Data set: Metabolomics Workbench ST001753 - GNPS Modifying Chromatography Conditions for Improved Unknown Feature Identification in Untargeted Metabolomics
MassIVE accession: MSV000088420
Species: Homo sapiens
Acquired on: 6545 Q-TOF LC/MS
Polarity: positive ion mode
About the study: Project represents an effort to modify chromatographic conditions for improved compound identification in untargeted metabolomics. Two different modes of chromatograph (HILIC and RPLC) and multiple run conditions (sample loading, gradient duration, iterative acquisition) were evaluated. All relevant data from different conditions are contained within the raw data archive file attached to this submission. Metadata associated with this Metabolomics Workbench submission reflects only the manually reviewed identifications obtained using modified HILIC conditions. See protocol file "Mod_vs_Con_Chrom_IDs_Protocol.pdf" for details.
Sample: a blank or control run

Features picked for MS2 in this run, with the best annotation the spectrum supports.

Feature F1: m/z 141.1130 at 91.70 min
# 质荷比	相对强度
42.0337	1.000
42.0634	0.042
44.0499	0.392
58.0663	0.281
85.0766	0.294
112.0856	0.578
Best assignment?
[M+H]+, C6H12N4, C1N2CN3CN1CN(C2)C3, Methenamine [level 2].
Annotated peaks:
- 42.0337: C2H4N+ (C4H9N3 lost)
- 44.0499: C2H6N+ (C4H7N3 lost)
- 58.0663: C3H8N+ (C3H5N3 lost)
- 85.0766: C4H9N2+ (C2H4N2 lost)

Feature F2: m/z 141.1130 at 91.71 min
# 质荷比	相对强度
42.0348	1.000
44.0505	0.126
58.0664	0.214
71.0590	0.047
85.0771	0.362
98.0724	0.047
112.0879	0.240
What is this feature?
Putatively Methenamine (C6H12N4, [M+H]+): C1N2CN3CN1CN(C2)C3.
Annotated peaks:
- 42.0348: C2H4N+ (C4H9N3 lost)
- 44.0505: C2H6N+ (C4H7N3 lost)
- 85.0771: C4H9N2+ (C2H4N2 lost)
- 98.0724: C4H8N3+ (C2H5N lost)
- 112.0879: C5H10N3+ (CH3N lost)

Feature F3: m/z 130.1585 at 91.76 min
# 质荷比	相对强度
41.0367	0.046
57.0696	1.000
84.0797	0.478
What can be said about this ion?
Composition C8H20N+; not identified further. (p = 1.00).
Annotated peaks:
- 57.0696: C4H9+ (C4H11N lost)

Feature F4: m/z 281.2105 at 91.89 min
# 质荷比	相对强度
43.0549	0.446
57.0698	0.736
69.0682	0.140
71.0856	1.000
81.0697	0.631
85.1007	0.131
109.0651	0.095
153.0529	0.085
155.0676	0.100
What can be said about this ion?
Composition C17H29O3+; not identified further. (p = 0.99).
Annotated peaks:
- 43.0549: C3H7+
- 57.0698: C4H9+
- 71.0856: C5H11+
- 81.0697: C6H9+
- 85.1007: C6H13+
- 109.0651: C7H9O+

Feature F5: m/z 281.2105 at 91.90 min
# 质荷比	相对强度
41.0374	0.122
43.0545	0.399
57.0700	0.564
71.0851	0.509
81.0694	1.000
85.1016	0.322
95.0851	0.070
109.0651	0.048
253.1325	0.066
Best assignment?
Composition C17H29O3+; not identified further. (p = 0.99).
Annotated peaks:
- 43.0545: C3H7+
- 57.0700: C4H9+
- 71.0851: C5H11+
- 81.0694: C6H9+
- 85.1016: C6H13+
- 95.0851: C7H11+
- 109.0651: C7H9O+

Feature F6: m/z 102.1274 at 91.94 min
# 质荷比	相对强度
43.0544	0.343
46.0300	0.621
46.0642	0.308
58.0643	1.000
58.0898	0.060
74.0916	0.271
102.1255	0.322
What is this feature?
C6H16N+; most likely C6H15N as [M+H]+. No structure assigned. (p = 0.96).
Structure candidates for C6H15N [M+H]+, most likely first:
- 10% Triethylamine, CCN(CC)CC
- 7% Dipropylamine, CCCNCCC
- 5% hexylamine, CCCCCCN
- 4% Diisopropylamine, CC(C)NC(C)C
- 74% not listed
Annotated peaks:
- 43.0544: C3H7+ (C3H9N lost)
- 46.0642: C2H8N+ (C4H8 lost)
- 58.0643: C3H8N+ (C3H8 lost)

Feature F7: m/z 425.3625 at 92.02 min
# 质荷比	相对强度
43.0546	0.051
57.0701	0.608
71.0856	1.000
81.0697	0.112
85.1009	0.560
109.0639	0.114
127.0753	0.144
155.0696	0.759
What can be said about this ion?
C26H48O4, seen as [M+H]+. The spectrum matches DINCH, CC(C)CCCCCCOC(=O)C1CCCCC1C(=O)OCCCCCCC(C)C (MSI level 2).
Annotated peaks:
- 57.0701: C4H9+
- 71.0856: C5H11+
- 81.0697: C6H9+
- 85.1009: C6H13+
- 109.0639: C7H9O+
- 127.0753: C7H11O2+
- 155.0696: C8H11O3+

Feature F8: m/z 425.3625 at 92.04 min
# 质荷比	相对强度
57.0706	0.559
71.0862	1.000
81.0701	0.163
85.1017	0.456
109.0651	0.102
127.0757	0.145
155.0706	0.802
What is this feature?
Putatively DINCH (C26H48O4, [M+H]+): C(CCCOC(=O)C1CCCCC1C(=O)OCCCCCCC(C)C)CCC(C)C Isomers are not excluded.
Annotated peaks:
- 57.0706: C4H9+
- 71.0862: C5H11+
- 81.0701: C6H9+
- 85.1017: C6H13+
- 109.0651: C7H9O+
- 127.0757: C7H11O2+
- 155.0706: C8H11O3+

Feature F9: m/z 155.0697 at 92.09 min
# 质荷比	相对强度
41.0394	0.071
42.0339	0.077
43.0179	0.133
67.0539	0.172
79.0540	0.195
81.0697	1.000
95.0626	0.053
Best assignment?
Composition C8H11O3+; not identified further. (p = 1.00).
Annotated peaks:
- 41.0394: C3H5+
- 43.0179: C2H3O+
- 67.0539: C5H7+ (C3H4O3 lost)
- 79.0540: C6H7+ (C2H4O3 lost)
- 81.0697: C6H9+ (C2H2O3 lost)

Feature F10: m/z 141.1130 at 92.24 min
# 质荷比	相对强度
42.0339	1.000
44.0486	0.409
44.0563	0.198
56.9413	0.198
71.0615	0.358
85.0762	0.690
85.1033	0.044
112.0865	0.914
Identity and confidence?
Level 2: Methenamine | C6H12N4 | [M+H]+ | C1N2CN3CN1CN(C2)C3.
Annotated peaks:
- 42.0339: C2H4N+ (C4H9N3 lost)
- 44.0486: C2H6N+ (C4H7N3 lost)
- 71.0615: C3H7N2+ (C3H6N2 lost)
- 85.0762: C4H9N2+ (C2H4N2 lost)
- 112.0865: C5H10N3+ (CH3N lost)

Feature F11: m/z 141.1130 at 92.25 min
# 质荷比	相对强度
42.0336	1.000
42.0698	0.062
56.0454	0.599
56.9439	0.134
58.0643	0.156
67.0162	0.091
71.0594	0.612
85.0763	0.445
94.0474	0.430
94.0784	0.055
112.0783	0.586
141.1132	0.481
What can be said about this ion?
Composition C6H13N4+; not identified further. (p = 0.98).
Annotated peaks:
- 42.0336: C2H4N+ (C4H9N3 lost)
- 58.0643: C3H8N+ (C3H5N3 lost)
- 71.0594: C3H7N2+ (C3H6N2 lost)
- 85.0763: C4H9N2+ (C2H4N2 lost)
- 141.1132: C6H13N4+ precursor

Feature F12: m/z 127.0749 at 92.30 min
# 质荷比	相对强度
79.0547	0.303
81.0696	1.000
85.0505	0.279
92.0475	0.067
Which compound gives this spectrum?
C7H11O2+; most likely C7H10O2 as [M+H]+. No structure assigned. (p = 0.91).
Annotated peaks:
- 79.0547: C6H7+ (CH4O2 lost)
- 81.0696: C6H9+ (CH2O2 lost)
